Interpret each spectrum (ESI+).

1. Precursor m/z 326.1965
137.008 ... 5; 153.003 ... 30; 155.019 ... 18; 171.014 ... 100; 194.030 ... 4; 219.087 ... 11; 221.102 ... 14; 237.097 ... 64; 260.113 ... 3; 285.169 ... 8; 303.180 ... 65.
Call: No confident match or formula. RT 10.6 min.

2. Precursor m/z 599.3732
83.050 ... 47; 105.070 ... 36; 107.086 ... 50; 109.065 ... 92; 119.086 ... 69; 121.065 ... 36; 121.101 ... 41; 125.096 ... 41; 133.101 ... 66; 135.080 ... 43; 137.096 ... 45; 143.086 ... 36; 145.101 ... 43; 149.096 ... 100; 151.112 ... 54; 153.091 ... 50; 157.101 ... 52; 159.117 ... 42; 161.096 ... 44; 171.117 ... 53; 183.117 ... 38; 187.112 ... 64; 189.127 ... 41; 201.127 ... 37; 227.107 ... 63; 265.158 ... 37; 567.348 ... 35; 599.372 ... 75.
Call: Level 4: C39H51O5+. RT 10.6 min.
Assigned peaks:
- 83.050: C5H7O+
- 105.070: C8H9+
- 107.086: C8H11+
- 109.065: C7H9O+
- 119.086: C9H11+
- 121.065: C8H9O+
- 125.096: C8H13O+
- 137.096: C9H13O+
- 143.086: C11H11+
- 151.112: C10H15O+
- 153.091: C9H13O2+
- 157.101: C12H13+
- 159.117: C12H15+
- 161.096: C11H13O+
- 171.117: C13H15+
- 183.117: C14H15+
- 187.112: C13H15O+
- 189.127: C13H17O+
- 201.127: C14H17O+
- 227.107: C15H15O2+
- 265.158: C19H21O+
- 567.348: C38H47O4+ (loss of CH4O)
- 599.372: C39H51O5+ (precursor)

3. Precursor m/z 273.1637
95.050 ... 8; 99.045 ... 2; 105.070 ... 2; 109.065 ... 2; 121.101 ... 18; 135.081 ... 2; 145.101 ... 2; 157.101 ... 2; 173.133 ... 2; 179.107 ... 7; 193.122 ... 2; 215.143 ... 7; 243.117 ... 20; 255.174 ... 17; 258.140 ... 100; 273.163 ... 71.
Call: The ion is C21H21+. This ion alone may not settle the call. (p = 0.97). RT 10.6 min.
Assigned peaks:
- 243.117: C19H15+ (loss of C2H6)
- 258.140: C20H18+•
- 273.163: C21H21+ (precursor)

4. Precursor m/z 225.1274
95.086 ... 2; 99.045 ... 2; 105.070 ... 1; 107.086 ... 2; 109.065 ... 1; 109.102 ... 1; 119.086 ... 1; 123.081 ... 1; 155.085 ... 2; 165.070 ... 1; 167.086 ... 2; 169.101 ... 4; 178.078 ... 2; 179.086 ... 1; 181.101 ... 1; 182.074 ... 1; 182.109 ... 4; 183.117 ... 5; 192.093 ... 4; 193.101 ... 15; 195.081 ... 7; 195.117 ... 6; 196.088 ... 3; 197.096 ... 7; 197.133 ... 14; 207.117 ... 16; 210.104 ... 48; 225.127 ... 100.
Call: The ion is C16H17O+. (p = 0.99). RT 10.6 min.
Assigned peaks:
- 155.085: C12H11+ (loss of C4H6O)
- 169.101: C13H13+ (loss of C3H4O)
- 183.117: C14H15+ (loss of C2H2O)
- 193.101: C15H13+ (loss of CH4O)
- 195.081: C14H11O+ (loss of C2H6)
- 195.117: C15H15+ (loss of CH2O)
- 197.096: C14H13O+ (loss of C2H4)
- 197.133: C15H17+ (loss of CO)
- 207.117: C16H15+ (loss of H2O)
- 210.104: C15H14O+•
- 225.127: C16H17O+ (precursor)

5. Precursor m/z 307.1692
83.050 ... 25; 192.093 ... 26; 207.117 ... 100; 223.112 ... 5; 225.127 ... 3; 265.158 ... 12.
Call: Precursor ion composition C21H23O2+; no structure assigned. RT 10.7 min.
Assigned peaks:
- 83.050: C5H7O+
- 192.093: C15H12+•
- 207.117: C16H15+
- 223.112: C16H15O+ (loss of C5H8O)
- 265.158: C19H21O+ (loss of C2H2O)

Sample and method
Organism listed for the study: Bacillariophyta
Instrument: Q Exactive
Preparation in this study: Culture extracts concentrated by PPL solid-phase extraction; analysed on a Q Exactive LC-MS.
Run details: extract: PPL solid-phase extraction
Data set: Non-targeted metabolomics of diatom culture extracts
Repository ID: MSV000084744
